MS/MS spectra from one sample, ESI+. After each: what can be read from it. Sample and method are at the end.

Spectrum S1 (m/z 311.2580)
109.1013	999	C8H13+
69.0702	725	C5H9+
95.0856	697	C7H11+
83.0857	463	C6H11+
123.1170	428	C9H15+
97.1013	410	C7H13+
121.1014	385
123.0806	370
97.0648	298	C6H9O+
137.0964	276
81.0700	242	C6H9+
135.1172	237	C10H15+
151.1482	222	C11H19+
137.1329	221	C10H17+
57.0704	214	C4H9+
293.2478	210	C19H33O2+
149.1327	208	C11H17+
277.2162	208	C18H29O2+
Annotation: The ion is C19H35O3+. Confidence 1.00. Elutes at 326 s.

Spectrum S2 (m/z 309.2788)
109.1014	999	C8H13+
95.0856	322	C7H11+
123.1171	212	C9H15+
149.1327	188	C11H17+
151.1484	165	C11H19+
69.0702	148	C5H9+
83.0857	134	C6H11+
81.0701	120	C6H9+
107.0857	106	C8H11+
85.0650	103	C5H9O+
121.1014	101
137.1329	84	C10H17+
110.1047	71
123.0807	68
67.0546	65	C5H7+
163.1482	63	C12H19+
135.1172	62	C10H15+
177.1640	53	C13H21+
Annotation: The ion is C20H37O2+. Confidence 1.00. Elutes at 331 s.

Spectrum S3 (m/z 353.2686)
109.1014	999	C8H13+
90.9767	567
123.1172	537	C9H15+
95.0856	453	C7H11+
69.0702	388	C5H9+
151.1485	386	C11H19+
83.0857	379	C6H11+
220.9348	366
135.1174	276	C10H15+
111.1170	274	C8H15+
107.0856	266	C8H11+
123.0808	227
121.1015	227
81.0701	227	C6H9+
97.1013	226	C7H13+
137.1331	206	C10H17+
149.1329	205	C11H17+
319.2638	196
Annotation: Likely formula C21H36O4 ([M+H]+, ion C21H37O4+). Confidence 0.94. Elutes at 342 s.

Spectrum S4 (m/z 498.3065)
109.1014	999	C8H13+
123.0807	750
95.0856	739	C7H11+
287.2366	562	C20H31O+
123.1171	526	C9H15+
149.1326	525	C11H17+
121.1015	477
259.2422	447	C19H31+
163.1483	429	C12H19+
135.1172	401	C10H15+
81.0700	391	C6H9+
137.0965	390
107.0857	378	C8H11+
97.0649	367	C6H9O+
305.2486	349	C20H33O2+
83.0857	328	C6H11+
269.2267	325	C20H29+
105.0700	310	C8H9+
Annotation: The ion is C26H44NO8+. Confidence 0.93. Elutes at 326 s.

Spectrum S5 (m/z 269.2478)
109.1014	999	C8H13+
123.1171	670	C9H15+
69.0702	632	C5H9+
95.0856	353	C7H11+
137.1329	352	C10H17+
83.0857	287	C6H11+
149.1327	230
191.1798	210	C14H23+
127.1120	209	C8H15O+
121.1014	205
111.1170	202	C8H15+
81.0701	190	C6H9+
97.1013	187	C7H13+
163.1482	175
107.0857	171	C8H11+
135.1172	157	C10H15+
233.2265	130	C17H29+
85.0649	122	C5H9O+
Annotation: The ion is C17H33O2+. Confidence 1.00. Elutes at 338 s.

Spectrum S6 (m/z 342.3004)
151.1483	999	C11H19+
109.1014	661	C8H13+
95.0856	450	C7H11+
123.1171	342	C9H15+
215.1642	223	C12H23O3+
121.1014	217
69.0702	184	C5H9+
81.0701	151	C6H9+
149.1327	149	C11H17+
83.0857	141	C6H11+
111.1170	136	C8H15+
97.1013	131	C7H13+
169.1590	124	C11H21O+
73.0651	115	C4H9O+
107.0857	107	C8H11+
152.1515	107
135.1172	102	C10H15+
99.0806	102	C6H11O+
Annotation: Likely formula C20H36O3 ([M+NH4]+, ion C20H40NO3+). Confidence 0.95. Elutes at 317 s.

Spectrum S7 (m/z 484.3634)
123.0807	999
109.1014	789	C8H13+
97.0649	441	C6H9O+
95.0857	398	C7H11+
121.1013	380
123.1171	362	C9H15+
69.0702	296	C5H9+
83.0857	250	C6H11+
107.0858	248	C8H11+
99.0442	223	C5H7O2+
137.0966	222
113.0599	214	C6H9O2+
81.0701	201	C6H9+
111.0806	176	C7H11O+
149.1328	173	C11H17+
135.1172	166	C10H15+
151.1484	166	C11H19+
115.0756	147	C6H11O2+
Annotation: The ion is C27H50NO6+. Confidence 0.98. Elutes at 335 s.

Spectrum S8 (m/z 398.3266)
109.1014	999	C8H13+
95.0856	582	C7H11+
123.1171	501	C9H15+
363.2896	464	C23H39O3+
121.1015	401
123.0808	388
69.0702	342	C5H9+
135.1173	313	C10H15+
83.0857	289	C6H11+
151.1482	265	C11H19+
81.0701	262	C6H9+
149.1326	258	C11H17+
133.1013	245	C10H13+
137.0965	244
107.0859	242	C8H11+
97.0649	240	C6H9O+
113.0601	203	C6H9O2+
139.1124	190	C9H15O+
Annotation: The ion is C23H44NO4+. Confidence 1.00. Elutes at 326 s.

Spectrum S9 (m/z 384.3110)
109.1014	999	C8H13+
331.2628	787	C22H35O2+
123.1170	649	C9H15+
95.0856	601	C7H11+
137.0964	566
349.2741	554	C22H37O3+
69.0702	445	C5H9+
367.2845	438	C22H39O4+
121.1015	407
303.2691	364	C21H35O+
321.2790	357	C21H37O2+
83.0856	356	C6H11+
151.1484	334	C11H19+
155.1068	263	C9H15O2+
123.0806	245
111.1170	243	C8H15+
113.0599	231	C6H9O2+
332.2670	226
Annotation: The ion is C22H42NO4+. Confidence 1.00. Elutes at 345 s.

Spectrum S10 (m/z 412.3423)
109.1014	999	C8H13+
123.0807	732
123.1171	651	C9H15+
95.0856	564	C7H11+
121.1016	478
69.0702	343	C5H9+
83.0857	332	C6H11+
151.1482	302	C11H19+
149.1331	259	C11H17+
137.0965	254
349.2741	249	C22H37O3+
135.1172	228	C10H15+
107.0857	227	C8H11+
113.0599	212	C6H9O2+
125.0963	210	C8H13O+
119.0859	194	C9H11+
81.0700	194	C6H9+
97.0649	189	C6H9O+
Annotation: The ion is C24H46NO4+. Class: Prenol lipids. Confidence 1.00. Elutes at 344 s.

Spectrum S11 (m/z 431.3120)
145.0611	999	C5H9N2O3+
106.0500	533	C3H8NO3+
326.2694	281	C19H36NO3+
298.2743	221	C18H36NO2+
413.3011	186	C22H41N2O5+
109.1014	172	C8H13+
280.2638	165	C18H34NO+
95.0856	157	C7H11+
119.0858	146	C9H11+
116.0345	129	C4H6NO3+
60.0449	125	C2H6NO+
97.0649	120	C6H9O+
69.0702	113	C5H9+
83.0856	110	C6H11+
395.2912	101	C22H39N2O4+
107.0857	96	C8H11+
90.9767	95
81.0701	94	C6H9+
Annotation: Likely formula C22H42N2O6 ([M+H]+, ion C22H43N2O6+). Class: Carboxylic acids and derivatives. Confidence 0.96. Elutes at 319 s.
Ranked candidates for C22H42N2O6 [M+H]+: N-3-hydroxy-13-methyl-hexadecanoyl glycyl-serine, CC(C)CCCCCCCCCCCC(O)CC(=O)NCC(=O)NC(CO)C(=O)O: 30%; CCCCCCCCCCCCCCC(O)CC(=O)NCC(=O)NC(CO)C(=O)O (in silico): 3%; CCCC(C)CCCCCCCCCC(O)CC(=O)NCC(=O)NC(CO)C(=O)O: 3%; something else: 64%

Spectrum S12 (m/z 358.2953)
109.1014	999	C8H13+
69.0702	626	C5H9+
95.0856	533	C7H11+
123.1171	436	C9H15+
83.0857	343	C6H11+
101.0599	293	C5H9O2+
81.0701	228	C6H9+
137.1330	149	C10H17+
97.1013	148	C7H13+
119.0859	145	C9H11+
163.0755	145	C10H11O2+
111.1170	134	C8H15+
151.1484	127	C11H19+
55.0547	124	C4H7+
85.0649	123	C5H9O+
165.1641	113	C12H21+
67.0546	110	C5H7+
149.1329	103	C11H17+
Annotation: The ion is C20H40NO4+. Confidence 0.96. Elutes at 340 s.

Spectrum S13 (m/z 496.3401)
184.0738	999	C5H15NO4P+
104.1071	998	C5H14NO+
86.0965	199	C5H12N+
496.3401	87	precursor
125.0001	77	C2H6O4P+
60.0813	58	C3H10N+
185.0772	57
105.1105	56
478.3295	38
Annotation: [M+H]+ of LPC 16:0, C24H50NO7P (rule-based lipid annotation). Elutes at 316 s.

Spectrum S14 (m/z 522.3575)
184.0738	999	C5H15NO4P+
104.1071	942	C5H14NO+
86.0966	219	C5H12N+
125.0000	73	C2H6O4P+
60.0813	63	C3H10N+
522.3577	53	precursor
504.3451	46	C26H51NO6P+
185.0771	45
105.1106	45
97.0650	38
123.0806	34
Annotation: Level 3: LPC 18:1 | C26H52NO7P | [M+H]+. Elutes at 323 s.

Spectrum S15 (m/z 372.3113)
109.1014	999	C8H13+
151.1484	580	C11H19+
123.1171	522	C9H15+
95.0856	411	C7H11+
69.0702	387	C5H9+
83.0857	350	C6H11+
149.1327	244	C11H17+
97.1014	218	C7H13+
137.1330	194	C10H17+
337.2738	194	C21H37O3+
121.1015	179
90.9767	170
111.1170	158	C8H15+
81.0701	148	C6H9+
123.0808	133
355.2849	125	C21H39O4+
125.0963	119	C8H13O+
97.0650	119	C6H9O+
Annotation: Likely formula C21H38O4 ([M+NH4]+, ion C21H42NO4+). Confidence 0.99. Elutes at 337 s.

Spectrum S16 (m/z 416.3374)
109.1014	999	C8H13+
99.0442	949	C5H7O2+
123.1171	750	C9H15+
83.0857	643	C6H11+
123.0807	593
95.0856	561	C7H11+
69.0703	541	C5H9+
97.0650	517	C6H9O+
101.0599	470	C5H9O2+
121.1014	375
149.1328	355	C11H17+
107.0857	303	C8H11+
81.0701	287	C6H9+
99.0806	259	C6H11O+
55.0548	240	C4H7+
97.1014	218	C7H13+
135.1172	216	C10H15+
141.0913	208	C8H13O2+
Annotation: The ion is C23H46NO5+. Confidence 0.98. Elutes at 321 s.

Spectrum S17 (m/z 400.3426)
85.0285	999	C4H5O2+
400.3423	405	precursor
60.0812	123	C3H10N+
109.1013	91	C8H13+
95.0856	88	C7H11+
97.0649	80	C6H9O+
123.0806	76
86.0319	54
99.0442	52	C5H7O2+
341.2691	52	C20H37O4+
69.0702	48	C5H9+
113.0599	45	C6H9O2+
83.0856	41	C6H11+
121.1015	40
111.0806	39
123.1171	38
81.0700	35
137.0966	34
Annotation: Fragments are those of a acylcarnitine. Mass fits CAR 16:0, C23H45NO4, as [M+H]+. The spectrum gives chain length, not branching or attachment site. Elutes at 318 s.

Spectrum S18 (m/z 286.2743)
109.1014	999	C8H13+
123.1171	733	C9H15+
269.2476	685	C17H33O2+
137.1329	512	C10H17+
69.0702	498	C5H9+
127.1120	338	C8H15O+
95.0856	326	C7H11+
149.1327	313	C11H17+
83.0857	283	C6H11+
233.2264	278	C17H29+
191.1798	274	C14H23+
111.1170	253	C8H15+
163.1481	213
121.1014	174
97.1013	161	C7H13+
81.0700	153	C6H9+
135.1172	139	C10H15+
177.1640	138
Annotation: Likely formula C17H32O2 ([M+NH4]+, ion C17H36NO2+). Confidence 0.96. Elutes at 340 s.

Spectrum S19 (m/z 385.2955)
109.1014	999	C8H13+
95.0856	658	C7H11+
123.1171	631	C9H15+
69.0703	528	C5H9+
121.1014	450
83.0857	400	C6H11+
97.0650	399	C6H9O+
123.0807	362
149.1328	316	C11H17+
107.0857	304	C8H11+
113.0599	284	C6H9O2+
81.0701	279	C6H9+
111.0442	235	C6H7O2+
321.2793	228	C21H37O2+
125.0963	222	C8H13O+
97.1012	213	C7H13+
137.1330	208	C10H17+
135.1172	206	C10H15+
Annotation: Likely formula C22H40O5 ([M+H]+, ion C22H41O5+). Confidence 0.87. Elutes at 324 s.

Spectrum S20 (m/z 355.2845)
109.1014	999	C8H13+
151.1483	357	C11H19+
95.0856	348	C7H11+
123.1171	313	C9H15+
69.0702	260	C5H9+
83.0857	206	C6H11+
149.1327	179	C11H17+
137.1329	155	C10H17+
81.0701	151	C6H9+
97.1013	123	C7H13+
110.1047	104
121.1014	95
291.2683	93	C20H35O+
127.1120	90	C8H15O+
135.1172	87	C10H15+
107.0857	84	C8H11+
57.0704	83	C4H9+
337.2739	76	C21H37O3+
Annotation: Likely formula C21H38O4 ([M+H]+, ion C21H39O4+). Confidence 0.82. Elutes at 331 s.

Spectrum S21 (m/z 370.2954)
109.1014	999	C8H13+
123.1171	738	C9H15+
123.0808	634
95.0855	472	C7H11+
83.0857	449	C6H11+
121.1014	371
69.0702	356	C5H9+
149.1327	324	C11H17+
137.0965	310
107.0856	290	C8H11+
97.0650	260	C6H9O+
81.0701	240	C6H9+
135.1172	230	C10H15+
163.1482	217	C12H19+
335.2585	212	C21H35O3+
137.1327	210	C10H17+
119.0858	196	C9H11+
99.0439	180	C5H7O2+
Annotation: The ion is C21H40NO4+. Confidence 1.00. Elutes at 327 s.

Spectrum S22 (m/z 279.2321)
109.1014	999	C8H13+
279.2321	831	precursor
137.0966	748
95.0856	554	C7H11+
121.1014	475
123.0806	394
80.9481	353
69.0702	352	C5H9+
123.1171	328	C9H15+
81.0701	298	C6H9+
139.1121	283	C9H15O+
107.0856	254	C8H11+
83.0858	243	C6H11+
149.1326	242	C11H17+
135.1174	212	C10H15+
111.0807	209	C7H11O+
203.1799	184	C15H23+
261.2213	171	C18H29O+
Annotation: The ion is C18H31O2+. Confidence 0.99. Elutes at 319 s.

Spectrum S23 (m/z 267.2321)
109.1014	999	C8H13+
85.0649	537	C5H9O+
95.0856	455	C7H11+
123.1171	402	C9H15+
135.1172	350	C10H15+
191.1799	329	C14H23+
107.0857	304	C8H11+
121.1014	285
69.0703	246	C5H9+
83.0857	245	C6H11+
127.1121	186	C8H15O+
125.0965	145	C8H13O+
151.1484	145	C11H19+
81.0701	133	C6H9+
137.1329	126	C10H17+
231.2110	122	C17H27+
67.0546	97	C5H7+
97.1013	95	C7H13+
Annotation: The ion is C17H31O2+. Confidence 1.00. Elutes at 333 s.

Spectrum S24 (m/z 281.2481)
109.1014	999	C8H13+
123.1170	528	C9H15+
166.9862	521
123.0807	475
83.0856	459	C6H11+
69.0702	455	C5H9+
95.0856	447	C7H11+
121.1014	365
81.0701	257	C6H9+
107.0856	240	C8H11+
97.1014	212	C7H13+
137.1328	208	C10H17+
125.0965	182	C8H13O+
225.1029	178
71.0859	175	C5H11+
149.1327	175	C11H17+
133.1016	172	C10H13+
135.1173	170	C10H15+
Annotation: The ion is C18H33O2+. Confidence 1.00. Elutes at 318 s.

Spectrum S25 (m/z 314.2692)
279.2320	999	C18H31O2+
109.1014	699	C8H13+
297.2426	425	C18H33O3+
149.1327	303	C11H17+
137.0965	239
233.2265	219	C17H29+
123.1171	203	C9H15+
280.2353	201
69.0702	199	C5H9+
95.0856	199	C7H11+
261.2214	175	C18H29O+
121.1014	136
139.1121	122	C9H15O+
243.2108	120	C18H27+
151.1483	112	C11H19+
137.1329	105	C10H17+
298.2462	98
203.1797	95	C15H23+
Annotation: The ion is C18H36NO3+. Confidence 1.00. Elutes at 323 s.

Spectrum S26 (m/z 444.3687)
165.0913	999	C10H13O2+
109.1013	836	C8H13+
123.1170	670	C9H15+
123.0807	647
95.0856	635	C7H11+
97.0649	584	C6H9O+
99.0441	517	C5H7O2+
69.0702	435	C5H9+
121.1015	434
83.0857	386	C6H11+
135.1171	371	C10H15+
107.0856	350	C8H11+
113.0599	325	C6H9O2+
99.0805	301	C6H11O+
137.0964	281
111.0806	277	C7H11O+
101.0599	263	C5H9O2+
81.0701	252	C6H9+
Annotation: The ion is C25H50NO5+. Confidence 0.91. Elutes at 318 s.

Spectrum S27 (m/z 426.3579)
85.0286	999	C4H5O2+
426.3581	374	precursor
60.0813	145	C3H10N+
123.0807	75
109.1013	62	C8H13+
95.0857	45	C7H11+
69.0703	43	C5H9+
121.1015	42
86.0320	41
97.0649	38
144.1024	36
123.1171	33
Annotation: CAR 18:1, C25H47NO4, [M+H]+; acylcarnitine by its class-specific fragments. Elutes at 325 s.

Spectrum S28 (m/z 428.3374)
109.1014	999	C8H13+
123.0807	648
123.1171	637	C9H15+
95.0856	477	C7H11+
121.1015	476
83.0857	389	C6H11+
347.2946	358	C23H39O2+
149.1328	343	C11H17+
69.0703	341	C5H9+
97.0649	330	C6H9O+
107.0857	299	C8H11+
99.0443	280	C5H7O2+
165.0914	250	C10H13O2+
99.0806	249	C6H11O+
135.1172	246	C10H15+
151.1484	240	C11H19+
375.2891	233	C24H39O3+
125.0964	228	C8H13O+
Annotation: The ion is C24H46NO5+. Confidence 0.99. Elutes at 322 s.

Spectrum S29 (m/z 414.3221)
109.1014	999	C8H13+
95.0856	677	C7H11+
123.0807	576
123.1171	450	C9H15+
119.0859	402	C9H11+
69.0702	316	C5H9+
121.1014	310
83.0858	287	C6H11+
151.1484	253	C11H19+
97.0650	228	C6H9O+
149.1328	226	C11H17+
107.0856	214	C8H11+
135.1172	204	C10H15+
81.0701	197	C6H9+
137.1332	165	C10H17+
113.0599	162	C6H9O2+
111.1169	155	C8H15+
137.0966	147
Annotation: The ion is C23H44NO5+. Confidence 0.99. Elutes at 343 s.

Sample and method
Species: Mus musculus
Acquired on: Q Exactive
Material: feces
Treatment: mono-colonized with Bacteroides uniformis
Dataset: Mono-Colonized GF Reporter Mice
Repository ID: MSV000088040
